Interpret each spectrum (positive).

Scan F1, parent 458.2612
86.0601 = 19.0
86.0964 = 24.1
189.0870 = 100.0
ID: Assigned ions: 189.0870 C7H13N2O4+, 86.0964 C5H12N+. Ion formula C20H36N5O7+; adduct and structure open. Likely class: Carboxylic acids and derivatives. Confidence 0.98. tR 2.7 min.

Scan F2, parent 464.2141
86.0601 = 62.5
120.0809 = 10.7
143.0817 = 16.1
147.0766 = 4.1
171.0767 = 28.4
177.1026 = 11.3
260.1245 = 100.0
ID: Main product ions: 260.1245 C10H18N3O5+, 86.0601 C4H8NO+. Ion C21H30N5O7+, likely [M+H]+ of C21H29N5O7; structure open. Likely class: Carboxylic acids and derivatives. Confidence 0.99. tR 2.8 min.
Ranked candidates for C21H29N5O7 [M+H]+: CC(NC(=O)CNC(=O)C1CC(O)CN1C(=O)C(Cc1ccccc1)NC(=O)CN)C(=O)O (in silico), p=0.22; not listed, p=0.78

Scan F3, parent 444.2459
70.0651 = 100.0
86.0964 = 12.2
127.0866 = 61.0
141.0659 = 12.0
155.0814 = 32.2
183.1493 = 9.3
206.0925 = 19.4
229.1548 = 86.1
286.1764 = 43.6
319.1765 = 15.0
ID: Main product ions: 229.1548 C11H21N2O3+, 70.0651 C4H8N+. Ion C19H34N5O7+, likely [M+H]+ of C19H33N5O7; structure open. Likely class: Polypeptides. Confidence 0.99. tR 2.8 min.

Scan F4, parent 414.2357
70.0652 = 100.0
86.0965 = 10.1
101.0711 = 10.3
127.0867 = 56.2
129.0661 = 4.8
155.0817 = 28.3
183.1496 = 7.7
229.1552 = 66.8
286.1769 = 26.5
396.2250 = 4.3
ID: Assigned ions: 229.1552 C11H21N2O3+, 127.0867 C6H11N2O+, 70.0652 C4H8N+. Ion C18H32N5O6+, likely [M+H]+ of C18H31N5O6; structure open. Likely class: Polypeptides. Confidence 0.91. tR 2.8 min.

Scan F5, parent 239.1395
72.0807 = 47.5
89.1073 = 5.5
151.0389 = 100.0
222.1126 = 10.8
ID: Ion C12H19N2O3+, likely [M+H]+ of C12H18N2O3; structure open. Confidence 0.99. tR 2.9 min.
Ranked candidates for C12H18N2O3 [M+H]+: COc1cc(C(=O)NCCCCN)ccc1O (in silico), p=0.21; not listed, p=0.79

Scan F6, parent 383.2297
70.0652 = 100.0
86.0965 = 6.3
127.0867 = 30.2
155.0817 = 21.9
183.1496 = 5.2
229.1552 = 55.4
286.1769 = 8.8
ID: Main product ions: 229.1552 C11H21N2O3+, 70.0652 C4H8N+. Ion C18H31N4O5+, likely [M+H]+ of C18H30N4O5; structure open. Likely class: Polypeptides. Confidence 0.97. tR 3.0 min.
Ranked candidates for C18H30N4O5 [M+H]+: CC(C)CC(NC(=O)C1CCCN1C(=O)C1CCCN1C(=O)CN)C(=O)O (in silico), p=0.10; CCC(C)C(NC(=O)C1CCCN1C(=O)C1CCCN1C(=O)CN)C(=O)O (in silico), p=0.06; not listed, p=0.84

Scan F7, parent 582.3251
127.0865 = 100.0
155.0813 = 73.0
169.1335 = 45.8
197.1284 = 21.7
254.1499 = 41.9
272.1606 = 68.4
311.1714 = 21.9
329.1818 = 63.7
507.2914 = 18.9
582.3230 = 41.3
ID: Main product ions: 155.0813 C7H11N2O2+, 127.0865 C6H11N2O+. Ion C26H44N7O8+, likely [M+H]+ of C26H43N7O8; structure open. Likely class: Polypeptides. Confidence 0.91. tR 3.0 min.

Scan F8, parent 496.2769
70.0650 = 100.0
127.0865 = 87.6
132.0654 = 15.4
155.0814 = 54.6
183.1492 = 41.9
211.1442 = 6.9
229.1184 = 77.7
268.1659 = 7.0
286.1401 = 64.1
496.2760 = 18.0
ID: Fragments: 127.0865 C6H11N2O+, 70.0650 C4H8N+. Ion C23H38N5O7+, likely [M+H]+ of C23H37N5O7; structure open. Likely class: Polypeptides. Confidence 1.00. tR 3.0 min.
Ranked candidates for C23H37N5O7 [M+H]+: CC(C)CC(NC(=O)C1CCCN1)C(=O)NCC(=O)N1CCCC1C(=O)N1CC(O)CC1C(=O)O (in silico), p=0.08; CCC(C)C(NC(=O)C1CCCN1)C(=O)NCC(=O)N1CCCC1C(=O)N1CC(O)CC1C(=O)O (in silico), p=0.03; not listed, p=0.89

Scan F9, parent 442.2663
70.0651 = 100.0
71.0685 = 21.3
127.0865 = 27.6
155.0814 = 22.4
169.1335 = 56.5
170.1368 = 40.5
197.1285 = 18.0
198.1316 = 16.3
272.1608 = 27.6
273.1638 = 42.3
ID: Main product ions: 169.1335 C9H17N2O+, 70.0651 C4H8N+. Ion C20H36N5O6+, likely [M+H]+ of C20H35N5O6; structure open. Likely class: Polypeptides. Confidence 0.90. tR 3.0 min.

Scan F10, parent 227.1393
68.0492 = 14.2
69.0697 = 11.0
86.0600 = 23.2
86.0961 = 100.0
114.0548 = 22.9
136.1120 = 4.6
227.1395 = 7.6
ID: Characteristic ions: 86.0961 leucine/isoleucine immonium. C11H18N2O3, [M+H]+: cyclo(L-Leu-L-4-Hyp) or an isomer (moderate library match). CC(C)CC1NC(=O)C2CC(O)CN2C1=O. Class: Organic acids and derivatives > Carboxylic acids and derivatives. tR 3.0 min.

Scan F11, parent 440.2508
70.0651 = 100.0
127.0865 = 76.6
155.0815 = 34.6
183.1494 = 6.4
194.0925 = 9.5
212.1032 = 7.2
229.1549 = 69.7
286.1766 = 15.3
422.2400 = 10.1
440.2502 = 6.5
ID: Fragment formulas: 422.2400 C20H32N5O5+, 286.1766 C13H24N3O4+, 229.1549 C11H21N2O3+, 155.0815 C7H11N2O2+, 127.0865 C6H11N2O+, 70.0651 C4H8N+. Ion C20H34N5O6+, likely [M+H]+ of C20H33N5O6; structure open. Likely class: Polypeptides. Confidence 1.00. tR 3.1 min.

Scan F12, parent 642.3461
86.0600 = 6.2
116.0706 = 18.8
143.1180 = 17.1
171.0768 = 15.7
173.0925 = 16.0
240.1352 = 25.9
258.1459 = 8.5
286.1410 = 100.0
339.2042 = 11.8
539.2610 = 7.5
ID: Fragments: 240.1352 C11H18N3O3+, 116.0706 C5H10NO2+. Ion C28H48N7O10+, likely [M+H]+ of C28H47N7O10; structure open. Likely class: Carboxylic acids and derivatives. Confidence 0.93. tR 3.1 min.

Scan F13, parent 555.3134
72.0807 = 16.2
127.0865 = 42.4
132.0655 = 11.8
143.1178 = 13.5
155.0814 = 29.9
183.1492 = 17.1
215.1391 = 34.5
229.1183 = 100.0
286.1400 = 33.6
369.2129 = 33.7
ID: Main product ions: 369.2129 C17H29N4O5+, 229.1183 C10H17N2O4+, 215.1391 C10H19N2O3+, 127.0865 C6H11N2O+. Ion C25H43N6O8+, likely [M+H]+ of C25H42N6O8; structure open. Confidence 0.95. tR 3.2 min.

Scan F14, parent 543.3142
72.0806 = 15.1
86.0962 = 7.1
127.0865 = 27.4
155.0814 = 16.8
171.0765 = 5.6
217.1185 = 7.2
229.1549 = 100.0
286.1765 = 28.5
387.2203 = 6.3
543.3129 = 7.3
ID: Ion C24H43N6O8+, likely [M+H]+ of C24H42N6O8; structure open. Likely class: Polypeptides. Confidence 0.94. tR 3.2 min.

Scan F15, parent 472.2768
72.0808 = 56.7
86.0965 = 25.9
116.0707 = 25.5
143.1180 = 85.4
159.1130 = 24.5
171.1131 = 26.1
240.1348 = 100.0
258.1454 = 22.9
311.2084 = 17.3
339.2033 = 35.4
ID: Assigned ions: 240.1348 C11H18N3O3+, 143.1180 C7H15N2O+, 72.0808 C4H10N+. Ion C21H38N5O7+, likely [M+H]+ of C21H37N5O7; structure open. Confidence 0.97. tR 3.3 min.

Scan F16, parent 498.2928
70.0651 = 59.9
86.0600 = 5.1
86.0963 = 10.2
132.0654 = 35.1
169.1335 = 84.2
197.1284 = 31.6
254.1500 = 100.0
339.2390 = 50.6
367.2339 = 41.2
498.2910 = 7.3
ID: Fragment formulas: 254.1500 C12H20N3O3+, 169.1335 C9H17N2O+. Ion C23H40N5O7+, likely [M+H]+ of C23H39N5O7; structure open. Likely class: Polypeptides. Confidence 1.00. tR 3.3 min.

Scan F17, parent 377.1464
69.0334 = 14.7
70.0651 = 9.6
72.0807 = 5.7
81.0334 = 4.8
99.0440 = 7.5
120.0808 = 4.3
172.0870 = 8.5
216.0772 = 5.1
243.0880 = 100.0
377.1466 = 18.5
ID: Main product ions: 243.0880 C12H11N4O2+, 172.0870 C10H10N3+, 69.0334 C4H5O+. Putatively Riboflavin (C17H20N4O6, [M+H]+): Cc1cc2nc3c(=O)[nH]c(=O)nc-3n(CC(O)C(O)C(O)CO)c2cc1C. (Organoheterocyclic compounds / Pteridines and derivatives). tR 3.3 min.

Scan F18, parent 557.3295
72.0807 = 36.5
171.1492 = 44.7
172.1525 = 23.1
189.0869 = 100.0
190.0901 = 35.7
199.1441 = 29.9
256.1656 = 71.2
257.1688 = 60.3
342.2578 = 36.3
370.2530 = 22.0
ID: Assigned ions: 256.1656 C12H22N3O3+, 189.0869 C7H13N2O4+, 171.1492 C9H19N2O+, 72.0807 C4H10N+. Ion C25H45N6O8+, likely [M+H]+ of C25H44N6O8; structure open. Confidence 0.93. tR 3.3 min.

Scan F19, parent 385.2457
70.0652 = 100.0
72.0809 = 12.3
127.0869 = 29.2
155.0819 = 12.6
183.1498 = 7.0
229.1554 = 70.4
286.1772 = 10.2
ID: Fragment formulas: 229.1554 C11H21N2O3+, 155.0819 C7H11N2O2+, 127.0869 C6H11N2O+, 70.0652 C4H8N+. Ion C18H33N4O5+, likely [M+H]+ of C18H32N4O5; structure open. Likely class: Polypeptides. Confidence 0.98. tR 3.3 min.
Ranked candidates for C18H32N4O5 [M+H]+: CC(C)CC(NC(=O)C1CCCN1C(=O)CNC(=O)C(N)C(C)C)C(=O)O (in silico), p=0.04; CCC(C)C(NC(=O)C1CCCN1C(=O)CNC(=O)C(N)C(C)C)C(=O)O (in silico), p=0.04; CCC(C)C(NC(=O)C1CCCN1C(=O)C(NC(=O)CN)C(C)C)C(=O)O (in silico), p=0.03; not listed, p=0.89

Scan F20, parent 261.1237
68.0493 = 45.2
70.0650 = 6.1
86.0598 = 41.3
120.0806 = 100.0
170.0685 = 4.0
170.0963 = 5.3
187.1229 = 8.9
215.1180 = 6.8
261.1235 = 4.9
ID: Assigned ions: 187.1229 C12H15N2+, 120.0806 C8H10N+, 86.0598 C4H8NO+, 68.0493 C4H6N+. Ion formula C14H17N2O3+; adduct and structure open. Likely class: Carboxylic acids and derivatives. Confidence 1.00. tR 3.4 min.

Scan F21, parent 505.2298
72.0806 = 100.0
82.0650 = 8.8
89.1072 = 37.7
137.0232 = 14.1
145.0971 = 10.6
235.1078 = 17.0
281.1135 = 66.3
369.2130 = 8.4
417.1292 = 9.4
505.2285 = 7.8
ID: Ion C24H33N4O8+, likely [M+H]+ of C24H32N4O8; structure open. Likely class: Benzene and substituted derivatives. Confidence 1.00. tR 3.4 min.
Ranked candidates for C24H32N4O8 [M+H]+: NCCCCNC(=O)C(CCC(O)CNC(=O)c1cccc(O)c1O)NC(=O)c1cccc(O)c1O (in silico), p=0.05; NCCCCNC(=O)C(NC(=O)c1cccc(O)c1O)C(O)CCCNC(=O)c1cccc(O)c1O (in silico), p=0.05; not listed, p=0.90

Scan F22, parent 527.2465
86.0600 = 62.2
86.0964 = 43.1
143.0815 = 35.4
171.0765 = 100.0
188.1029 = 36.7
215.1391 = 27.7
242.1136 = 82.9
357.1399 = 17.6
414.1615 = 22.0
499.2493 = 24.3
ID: Fragment formulas: 242.1136 C10H16N3O4+, 171.0765 C7H11N2O3+, 86.0964 C5H12N+, 86.0600 C4H8NO+. Ion C22H35N6O9+, likely [M+H]+ of C22H34N6O9; structure open. Confidence 0.98. tR 3.5 min.

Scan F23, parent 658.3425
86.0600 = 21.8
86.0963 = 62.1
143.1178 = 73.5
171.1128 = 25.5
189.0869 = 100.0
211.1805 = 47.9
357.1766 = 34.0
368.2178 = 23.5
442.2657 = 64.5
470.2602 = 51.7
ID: Fragment formulas: 189.0869 C7H13N2O4+, 143.1178 C7H15N2O+, 86.0963 C5H12N+. Ion C28H48N7O11+, likely [M+H]+ of C28H47N7O11; structure open. Confidence 0.95. tR 3.5 min.

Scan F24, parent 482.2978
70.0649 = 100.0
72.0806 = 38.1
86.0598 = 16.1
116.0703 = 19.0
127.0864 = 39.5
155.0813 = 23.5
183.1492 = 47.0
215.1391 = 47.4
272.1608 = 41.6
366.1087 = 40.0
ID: Fragments: 215.1391 C10H19N2O3+, 183.1492 C10H19N2O+, 70.0649 C4H8N+. Ion C23H40N5O6+, likely [M+H]+ of C23H39N5O6; structure open. Likely class: Polypeptides. Confidence 0.98. tR 3.6 min.

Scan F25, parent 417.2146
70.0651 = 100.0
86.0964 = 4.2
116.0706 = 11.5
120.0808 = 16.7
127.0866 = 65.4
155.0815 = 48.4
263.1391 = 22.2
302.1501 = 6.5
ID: Peaks explained: 155.0815 C7H11N2O2+, 127.0866 C6H11N2O+, 70.0651 C4H8N+. Ion C21H29N4O5+, likely [M+H]+ of C21H28N4O5; structure open. Likely class: Polypeptides. Confidence 0.98. tR 3.6 min.
Ranked candidates for C21H28N4O5 [M+H]+: NCC(=O)N1CCCC1C(=O)NC(Cc1ccccc1)C(=O)N1CCCC1C(=O)O (in silico), p=0.21; not listed, p=0.79

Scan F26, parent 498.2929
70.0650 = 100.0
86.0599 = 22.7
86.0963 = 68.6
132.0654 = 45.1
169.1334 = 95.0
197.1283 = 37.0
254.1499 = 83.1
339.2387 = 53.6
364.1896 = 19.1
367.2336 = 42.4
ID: Main product ions: 254.1499 C12H20N3O3+, 169.1334 C9H17N2O+, 70.0650 C4H8N+. Ion C23H40N5O7+, likely [M+H]+ of C23H39N5O7; structure open. Likely class: Polypeptides. Confidence 0.98. tR 3.6 min.

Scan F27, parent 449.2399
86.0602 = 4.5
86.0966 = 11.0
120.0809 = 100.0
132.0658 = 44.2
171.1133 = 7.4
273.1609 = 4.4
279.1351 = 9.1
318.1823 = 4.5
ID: Fragments: 132.0658 C5H10NO3+, 120.0809 C8H10N+, 86.0966 C5H12N+. Ion C22H33N4O6+, likely [M+H]+ of C22H32N4O6; structure open. Likely class: Carboxylic acids and derivatives. Confidence 1.00. tR 3.7 min.
Ranked candidates for C22H32N4O6 [M+H]+: CC(C)CC(N)C(=O)NCC(=O)NC(Cc1ccccc1)C(=O)N1CC(O)CC1C(=O)O (in silico), p=0.17; not listed, p=0.83

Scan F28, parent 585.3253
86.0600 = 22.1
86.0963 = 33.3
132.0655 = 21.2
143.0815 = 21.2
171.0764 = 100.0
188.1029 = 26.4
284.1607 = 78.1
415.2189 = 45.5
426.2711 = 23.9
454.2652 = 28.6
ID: Fragments: 415.2189 C18H31N4O7+, 284.1607 C13H22N3O4+, 171.0764 C7H11N2O3+. Ion C26H45N6O9+, likely [M+H]+ of C26H44N6O9; structure open. Likely class: Carboxylic acids and derivatives. Confidence 0.99. tR 3.9 min.

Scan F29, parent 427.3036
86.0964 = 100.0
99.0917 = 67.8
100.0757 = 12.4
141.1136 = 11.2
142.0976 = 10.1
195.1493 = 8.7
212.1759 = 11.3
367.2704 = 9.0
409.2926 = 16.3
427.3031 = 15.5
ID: Losses: H2O (water) to 409.2926. Diagnostic: 86.0964 leucine/isoleucine immonium. C20H38N6O4, seen as [M+H]+. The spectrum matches leupeptin, CC(=O)NC(CC(C)C)C(=O)NC(CC(C)C)C(=O)NC(C=O)CCCN=C(N)N (MSI level 2). No standard was run, so an isomer is possible. (Organic acids and derivatives / Carboxylic acids and derivatives). tR 4.0 min.

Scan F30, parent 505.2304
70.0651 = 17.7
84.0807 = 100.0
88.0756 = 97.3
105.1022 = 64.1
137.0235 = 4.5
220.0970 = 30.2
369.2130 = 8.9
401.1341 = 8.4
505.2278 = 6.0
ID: Main product ions: 88.0756 C4H10NO+, 84.0807 C5H10N+. Ion C24H33N4O8+, likely [M+H]+ of C24H32N4O8; structure open. Likely class: Benzene and substituted derivatives. Confidence 0.98. tR 4.0 min.

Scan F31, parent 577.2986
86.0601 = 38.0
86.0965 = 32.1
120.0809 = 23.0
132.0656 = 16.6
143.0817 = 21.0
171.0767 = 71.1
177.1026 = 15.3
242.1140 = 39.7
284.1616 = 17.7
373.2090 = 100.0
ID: Main product ions: 373.2090 C16H29N4O6+, 242.1140 C10H16N3O4+, 171.0767 C7H11N2O3+. Ion C27H41N6O8+, likely [M+H]+ of C27H40N6O8; structure open. Likely class: Carboxylic acids and derivatives. Confidence 0.95. tR 4.0 min.

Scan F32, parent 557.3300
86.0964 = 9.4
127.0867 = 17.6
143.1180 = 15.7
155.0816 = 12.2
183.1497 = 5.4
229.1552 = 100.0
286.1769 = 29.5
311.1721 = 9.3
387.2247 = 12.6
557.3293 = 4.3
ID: Main product ions: 286.1769 C13H24N3O4+, 229.1552 C11H21N2O3+, 127.0867 C6H11N2O+. Ion C25H45N6O8+, likely [M+H]+ of C25H44N6O8; structure open. Confidence 1.00. tR 4.1 min.

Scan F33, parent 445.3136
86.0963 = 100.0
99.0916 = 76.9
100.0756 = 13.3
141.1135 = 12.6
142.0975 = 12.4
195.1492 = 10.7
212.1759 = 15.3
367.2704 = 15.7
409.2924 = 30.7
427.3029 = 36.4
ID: Fragments: 427.3029 C20H39N6O4+, 409.2924 C20H37N6O3+, 99.0916 C5H11N2+, 86.0963 C5H12N+. Ion C20H41N6O5+, likely [M+H]+ of C20H40N6O5; structure open. Likely class: Carboxylic acids and derivatives. Confidence 0.98. tR 4.1 min.

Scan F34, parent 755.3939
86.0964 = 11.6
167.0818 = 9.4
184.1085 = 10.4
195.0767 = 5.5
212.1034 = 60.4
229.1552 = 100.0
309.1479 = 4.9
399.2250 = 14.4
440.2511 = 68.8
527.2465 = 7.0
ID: Fragment formulas: 440.2511 C20H34N5O6+, 229.1552 C11H21N2O3+, 212.1034 C9H14N3O3+. Ion C33H55N8O12+, likely [M+H]+ of C33H54N8O12; structure open. Confidence 0.97. tR 4.1 min.

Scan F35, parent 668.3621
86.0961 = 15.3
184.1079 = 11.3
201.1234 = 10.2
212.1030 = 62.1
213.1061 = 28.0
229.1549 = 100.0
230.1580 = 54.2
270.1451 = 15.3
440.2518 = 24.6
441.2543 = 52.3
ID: Fragment formulas: 229.1549 C11H21N2O3+, 212.1030 C9H14N3O3+. Ion C30H50N7O10+, likely [M+H]+ of C30H49N7O10; structure open. Likely class: Peptidomimetics. Confidence 0.94. tR 4.2 min.

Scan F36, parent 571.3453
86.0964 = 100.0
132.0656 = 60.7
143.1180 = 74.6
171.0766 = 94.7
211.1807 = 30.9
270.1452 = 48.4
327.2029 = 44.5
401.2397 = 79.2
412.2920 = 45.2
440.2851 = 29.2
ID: Fragments: 401.2397 C18H33N4O6+, 270.1452 C12H20N3O4+, 171.0766 C7H11N2O3+, 143.1180 C7H15N2O+, 132.0656 C5H10NO3+, 86.0964 C5H12N+. Ion C26H47N6O8+, likely [M+H]+ of C26H46N6O8; structure open. Likely class: Carboxylic acids and derivatives. Confidence 0.95. tR 4.2 min.

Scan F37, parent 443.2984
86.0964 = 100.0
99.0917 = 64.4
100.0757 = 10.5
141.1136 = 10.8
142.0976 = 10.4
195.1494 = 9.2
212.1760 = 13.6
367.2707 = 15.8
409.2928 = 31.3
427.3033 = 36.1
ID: Ion C20H39N6O5+, likely [M+H]+ of C20H38N6O5; structure open. Likely class: Carboxylic acids and derivatives. Confidence 0.99. tR 4.2 min.

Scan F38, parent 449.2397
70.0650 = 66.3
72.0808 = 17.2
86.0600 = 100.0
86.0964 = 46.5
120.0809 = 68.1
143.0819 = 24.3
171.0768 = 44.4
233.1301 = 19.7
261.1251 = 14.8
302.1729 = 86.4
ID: Peaks explained: 120.0809 C8H10N+, 86.0600 C4H8NO+. Ion C22H33N4O6+, likely [M+H]+ of C22H32N4O6; structure open. Likely class: Carboxylic acids and derivatives. Confidence 0.96. tR 4.3 min.

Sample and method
Species: Burkholderia
Mass spectrometer: Orbitrap ID-X
Preparation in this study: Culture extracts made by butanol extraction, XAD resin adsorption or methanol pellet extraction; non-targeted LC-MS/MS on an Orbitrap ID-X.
This injection: medium: 2S4G; extract: methanol pellet extraction; method: Orbitrap ID-X LC-MS/MS
Dataset: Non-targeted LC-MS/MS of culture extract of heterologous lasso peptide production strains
